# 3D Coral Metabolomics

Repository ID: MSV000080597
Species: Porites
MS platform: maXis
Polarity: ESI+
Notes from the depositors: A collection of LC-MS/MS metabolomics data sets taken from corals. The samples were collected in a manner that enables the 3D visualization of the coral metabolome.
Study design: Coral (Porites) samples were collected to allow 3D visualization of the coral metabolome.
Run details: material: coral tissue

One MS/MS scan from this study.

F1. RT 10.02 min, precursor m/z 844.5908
Mz 361.2721, h 999, annotation C23H37O3+
Mz 362.2743, h 573
Mz 203.1752, h 488
Mz 269.2228, h 424
Mz 287.2338, h 352
Mz 258.8145, h 288
Mz 204.1757, h 261, annotation C14H22N+
Mz 665.5213, h 256, annotation C36H73O10+
Mz 363.2860, h 253
Mz 432.6937, h 253
Mz 245.2194, h 218
Mz 365.7697, h 213
Mz 107.0774, h 202
Mz 353.3273, h 200

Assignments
F1 (844.5908): Formula only (level 4): ion C49H82NO10+; adduct uncertain.
